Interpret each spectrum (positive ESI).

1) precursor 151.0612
55.0294 59 C2H3N2+ (C4H4N2O lost)
67.0293 20 C3H3N2+ (C3H4N2O lost)
69.0448 25 C3H5N2+ (C3H2N2O lost)
79.0291 20 C4H3N2+ (C2H4N2O lost)
81.0447 19 C4H5N2+ (C2H2N2O lost)
82.0400 47 C3H4N3+ (C3H3NO lost)
92.0577 17
94.0401 45 C4H4N3+ (C2H3NO lost)
106.0401 37 C5H4N3+ (CH3NO lost)
108.0557 29 C5H6N3+ (HNCO lost)
110.0350 139 C4H4N3O+ (C2H3N lost)
124.0507 34 C5H6N3O+ (HCN lost)
133.0507 74 C6H5N4+ (H2O lost)
151.0616 999 C6H7N4O+ precursor
-> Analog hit: Hypoxanthine | O=c1[nH]cnc2[nH]cnc12 | [M+H]+ | delta +14.0157 | +CH2. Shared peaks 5, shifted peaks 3. Ion C6H7N4O+, neutral C6H6N4O. The formula is firmer than the structure. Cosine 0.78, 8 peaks. RT = 282 s CE 53.

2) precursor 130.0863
53.0024 21
57.0702 107 C4H9+ (C2H3NO2 lost)
60.0559 23
70.0290 42 C3H4NO+ (C3H8O lost)
70.0652 30
71.0129 801 C3H3O2+ (C3H9N lost)
71.0604 39
74.0965 117 C4H12N+ (C2O2 lost)
84.0444 49 C4H6NO+ (C2H6O lost)
84.0806 58 C5H10N+ (CH2O2 lost)
85.0397 60
88.0394 999 C3H6NO2+ (C3H6 lost)
88.1121 38
130.0863 44 C6H12NO2+ precursor
-> Ion C6H12NO2+, likely [M+H]+ of C6H11NO2; structure open. RT = 282 s CE 53.
Possible structures for C6H11NO2 [M+H]+ (probability): CC(C)NC(=O)C=CO (in silico) 0.09; 3-propoxyprop-2-enamide, CCCOC=CC(N)=O 0.03; 3-hydroxy-N-propylprop-2-enamide, CCCNC(=O)C=CO 0.03; not listed 0.85

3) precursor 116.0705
70.0652 999 C4H8N+ (CH2O2 lost)
71.0129 967 C3H3O2+ (C2H7N lost)
77.0699 32
88.0393 754 C3H6NO2+ (C2H4 lost)
90.8939 33
92.0045 53
116.0708 286 C5H10NO2+ precursor
-> Ion C5H10NO2+, likely [M+H]+ of C5H9NO2; structure open. RT = 282 s CE 53.

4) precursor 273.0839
55.0294 58 C2H3N2+
67.0294 28
70.0654 29
82.0399 48 C3H4N3+ (C7H5N5O2 lost)
94.0400 53 C4H4N3+ (C6H5N5O2 lost)
110.0349 151 C4H4N3O+ (C6H5N5O lost)
119.0350 102 C5H3N4+ (C5H6N4O2 lost)
137.0459 999 C5H5N4O+ (C5H4N4O lost)
-> Composition C10H9N8O2+; not identified further. Class: Imidazopyrimidines. RT = 289 s CE 53.

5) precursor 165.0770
54.0342 26 C3H4N+ (C4H5N3O lost)
55.0296 22 C2H3N2+ (C5H6N2O lost)
67.0292 26 C3H3N2+ (C4H6N2O lost)
69.0448 83 C3H5N2+ (C4H4N2O lost)
81.0447 56 C4H5N2+ (C3H4N2O lost)
96.0559 29 C4H6N3+ (C3H3NO lost)
108.0552 94 C5H6N3+ (C2H3NO lost)
124.0506 130 C5H6N3O+ (C2H3N lost)
124.0588 57
126.0664 33 C5H8N3O+ (C2HN lost)
138.0662 28 C6H8N3O+ (HCN lost)
165.0772 999 C7H9N4O+ precursor
-> Composition C7H9N4O+; not identified further. RT = 289 s CE 53.

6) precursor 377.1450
57.0337 52 C3H5O+
58.0654 46
69.0337 90 C4H5O+
91.0543 74 C7H7+
92.0043 54
103.0543 150 C8H7+
118.0650 98 C8H8N+
130.0653 58 C9H8N+
145.0762 80 C9H9N2+
170.0717 66 C10H8N3+
172.0868 228 C10H10N3+
216.0773 135 C11H10N3O2+ (C6H11NO4 lost)
243.0874 331
377.1456 999 C17H21N4O6+ precursor
-> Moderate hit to Riboflavin, Cc1cc2nc3c(=O)[nH]c(=O)nc-3n(CC(O)C(O)C(O)CO)c2cc1C; C17H20N4O6 as [M+H]+. The formula is firmer than the structure. (Organoheterocyclic compounds > Pteridines and derivatives). RT = 289 s CE 53.

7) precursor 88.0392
70.0652 166
71.0129 999 C3H3O2+ (NH3 lost)
88.0393 282 C3H6NO2+ precursor
-> Composition C3H6NO2+; not identified further. RT = 292 s CE 53.

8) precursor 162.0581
58.0655 999 C3H8N+ (C3H4O2S lost)
58.9953 734 C2H3S+ (C4H9NO2 lost)
65.0387 32
73.0108 134 C3H5S+ (C3H7NO2 lost)
76.0215 34
82.0652 22
86.9900 151 C3H3OS+ (C3H9NO lost)
88.0392 33
92.0024 21
99.0263 221 C5H7S+ (CH5NO2 lost)
105.0007 73 C3H5O2S+ (C3H7N lost)
116.0528 124 C5H10NS+ (CH2O2 lost)
145.0319 90 C6H9O2S+ (NH3 lost)
162.0584 340 C6H12NO2S+ precursor
-> Ion C6H12NO2S+, likely [M+H]+ of C6H11NO2S; structure open. Class: Carboxylic acids and derivatives. RT = 295 s CE 53.
Possible structures for C6H11NO2S [M+H]+ (probability): CC1(C)NC(C(=O)O)CS1 0.29; 2-ethyl-1,3-thiazolidine-4-carboxylic acid, CCC1NC(C(=O)O)CS1 0.24; 6-methylthiomorpholine-3-carboxylic acid, CC1CNC(C(=O)O)CS1 0.04; not listed 0.43

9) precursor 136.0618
57.9405 28
67.0291 46 C3H3N2+ (C2H3N3 lost)
91.0539 39
92.0050 56
92.0245 127 C4H2N3+ (CH4N2 lost)
94.0404 38 C4H4N3+ (CH2N2 lost)
119.0352 238 C5H3N4+ (NH3 lost)
136.0619 999 C5H6N5+ precursor
-> Composition C5H6N5+; not identified further. RT = 295 s CE 53.

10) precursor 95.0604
54.0343 999 C3H4N+ (C2H3N lost)
55.0420 32
95.0604 21 C5H7N2+ precursor
-> Composition C5H7N2+; not identified further. RT = 298 s CE 53.

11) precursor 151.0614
55.0294 236 C2H3N2+ (C4H4N2O lost)
73.9878 123
110.0351 999 C4H4N3O+ (C2H3N lost)
112.0504 168 C4H6N3O+ (C2HN lost)
-> Composition C6H7N4O+; not identified further. Class: Imidazopyrimidines. RT = 299 s CE 53.

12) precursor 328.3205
56.0497 65 C3H6N+
57.0701 144 C4H9+
70.0653 153 C4H8N+
72.0809 887 C4H10N+
79.9810 44
90.0915 179 C4H12NO+
130.8392 44
283.2625 171 C18H35O2+ (C2H7N lost)
307.3293 62
328.3215 999 C20H42NO2+ precursor
-> Ion C20H42NO2+, likely [M+H]+ of C20H41NO2; structure open. Class: Fatty Acyls. RT = 299 s CE 53.
Possible structures for C20H41NO2 [M+H]+ (probability): 2-(dimethylamino)ethyl hexadecanoate, CCCCCCCCCCCCCCCC(=O)OCCN(C)C 0.16; 1-(dimethylamino)ethyl hexadecanoate, CCCCCCCCCCCCCCCC(=O)OC(C)N(C)C 0.09; not listed 0.75

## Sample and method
Sample origin: Mus musculus
Acquired on: Thermo Q Exactive Orbitrap
Treatment: intracerebroventricular leptin
Dose: 3 µg per mouse
Time: 4 h after injection
Material: duodenum intestinal content
Run details: chromatography: HILIC; Merck SeQuant ZIC-HILIC (150 x 2.1 mm, 5 µm); sample source: Intestinal content
Study: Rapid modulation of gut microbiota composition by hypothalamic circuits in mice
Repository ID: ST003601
